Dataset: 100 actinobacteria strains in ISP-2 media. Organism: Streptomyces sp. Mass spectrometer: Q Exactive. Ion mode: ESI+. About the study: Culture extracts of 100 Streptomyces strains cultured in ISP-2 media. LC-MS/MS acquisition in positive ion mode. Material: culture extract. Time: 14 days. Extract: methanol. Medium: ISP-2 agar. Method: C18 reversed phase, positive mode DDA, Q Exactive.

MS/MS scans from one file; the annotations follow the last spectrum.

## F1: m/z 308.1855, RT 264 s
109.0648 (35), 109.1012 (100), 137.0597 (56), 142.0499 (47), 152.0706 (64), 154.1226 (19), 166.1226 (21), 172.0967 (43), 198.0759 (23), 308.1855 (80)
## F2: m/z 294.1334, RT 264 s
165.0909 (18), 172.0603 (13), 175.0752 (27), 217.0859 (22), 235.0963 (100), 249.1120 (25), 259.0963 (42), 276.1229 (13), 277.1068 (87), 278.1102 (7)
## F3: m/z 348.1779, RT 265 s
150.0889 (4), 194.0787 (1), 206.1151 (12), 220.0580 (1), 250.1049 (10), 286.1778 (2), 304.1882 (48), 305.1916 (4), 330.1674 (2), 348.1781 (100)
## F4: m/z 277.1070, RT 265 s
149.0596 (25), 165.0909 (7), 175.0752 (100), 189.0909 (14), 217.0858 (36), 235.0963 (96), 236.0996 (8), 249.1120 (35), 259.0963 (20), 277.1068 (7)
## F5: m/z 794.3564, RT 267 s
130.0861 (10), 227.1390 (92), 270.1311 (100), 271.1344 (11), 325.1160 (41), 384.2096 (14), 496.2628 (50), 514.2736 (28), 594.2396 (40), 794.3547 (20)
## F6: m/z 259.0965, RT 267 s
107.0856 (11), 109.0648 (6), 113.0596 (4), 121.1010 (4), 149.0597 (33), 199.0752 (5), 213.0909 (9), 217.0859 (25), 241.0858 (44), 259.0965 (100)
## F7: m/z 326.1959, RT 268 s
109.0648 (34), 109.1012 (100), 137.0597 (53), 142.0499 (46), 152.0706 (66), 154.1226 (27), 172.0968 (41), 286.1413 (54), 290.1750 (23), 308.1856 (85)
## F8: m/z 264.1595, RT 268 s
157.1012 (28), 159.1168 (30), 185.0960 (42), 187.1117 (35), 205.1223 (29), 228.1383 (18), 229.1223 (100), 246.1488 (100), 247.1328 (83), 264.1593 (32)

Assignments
F1 (308.1855): The ion is C17H26NO4+. (p = 1.00).
Peaks: m/z 109.0648 C7H9O+ | m/z 109.1012 C8H13+ | m/z 137.0597 C8H9O2+ | m/z 142.0499 C6H8NO3+ | m/z 152.0706 C8H10NO2+ | m/z 154.1226 C9H16NO+ | m/z 166.1226 C10H16NO+ | m/z 172.0967 C8H14NO3+ | m/z 198.0759 C9H12NO4+ | m/z 308.1855 C17H26NO4+ precursor
F2 (294.1334): The ion is C15H20NO5+. (p = 1.00).
Peaks: m/z 165.0909 C10H13O2+ | m/z 172.0603 C7H10NO4+ | m/z 175.0752 C11H11O2+ | m/z 217.0859 C13H13O3+ (loss of C2H7NO2) | m/z 235.0963 C13H15O4+ (loss of C2H5NO) | m/z 249.1120 C14H17O4+ (loss of CH3NO) | m/z 259.0963 C15H15O4+ (loss of H2O + NH3) | m/z 276.1229 C15H18NO4+ (loss of H2O) | m/z 277.1068 C15H17O5+ (loss of NH3)
F3 (348.1779): Ion C17H27NNaO5+, likely [M+Na]+ of C17H27NO5; structure open.
Peaks: m/z 150.0889 C7H13NNaO+ | m/z 206.1151 C10H17NNaO2+ | m/z 250.1049 C11H17NNaO4+ (loss of C6H10O) | m/z 304.1882 C16H27NNaO3+ (loss of CO2) | m/z 348.1781 C17H27NNaO5+ precursor
F4 (277.1070): The ion is C15H17O5+. (p = 1.00).
Peaks: m/z 149.0596 C9H9O2+ | m/z 165.0909 C10H13O2+ | m/z 175.0752 C11H11O2+ | m/z 189.0909 C12H13O2+ (loss of C3H4O3) | m/z 217.0858 C13H13O3+ (loss of C2H4O2) | m/z 235.0963 C13H15O4+ (loss of C2H2O) | m/z 249.1120 C14H17O4+ (loss of CO) | m/z 259.0963 C15H15O4+ (loss of H2O) | m/z 277.1068 C15H17O5+ precursor
F5 (794.3564): No annotation.
F6 (259.0965): The ion is C15H15O4+. Possibly formed in the source.
Peaks: m/z 107.0856 C8H11+ | m/z 109.0648 C7H9O+ | m/z 113.0596 C6H9O2+ | m/z 149.0597 C9H9O2+ | m/z 199.0752 C13H11O2+ (loss of C2H4O2) | m/z 213.0909 C14H13O2+ (loss of CH2O2) | m/z 217.0859 C13H13O3+ (loss of C2H2O) | m/z 241.0858 C15H13O3+ (loss of H2O) | m/z 259.0965 C15H15O4+ precursor
F7 (326.1959): The ion is C17H28NO5+.
Peaks: m/z 109.0648 C7H9O+ | m/z 109.1012 C8H13+ | m/z 137.0597 C8H9O2+ | m/z 142.0499 C6H8NO3+ | m/z 152.0706 C8H10NO2+ | m/z 154.1226 C9H16NO+ | m/z 172.0968 C8H14NO3+ | m/z 290.1750 C17H24NO3+ (loss of 2 H2O) | m/z 308.1856 C17H26NO4+ (loss of H2O)
F8 (264.1595): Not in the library, but it fragments like Cycloheximide (CC1CC(C)C(=O)C(C(O)CC2CC(=O)N=C(O)C2)C1) offset by -18.0106 = -H2O. That gives C15H22NO3+. Suggests water lost: an anhydro form, or an in-source dehydration ion of the same compound. The scaffold is a hypothesis.
Peaks: m/z 157.1012 C12H13+ | m/z 159.1168 C12H15+ | m/z 185.0960 C13H13O+ (loss of C2H9NO2) | m/z 187.1117 C13H15O+ (loss of C2H7NO2) | m/z 205.1223 C13H17O2+ (loss of C2H5NO) | m/z 228.1383 C15H18NO+ (loss of 2 H2O) | m/z 229.1223 C15H17O2+ (loss of H2O + NH3) | m/z 246.1488 C15H20NO2+ (loss of H2O) | m/z 247.1328 C15H19O3+ (loss of NH3) | m/z 264.1593 C15H22NO3+ precursor
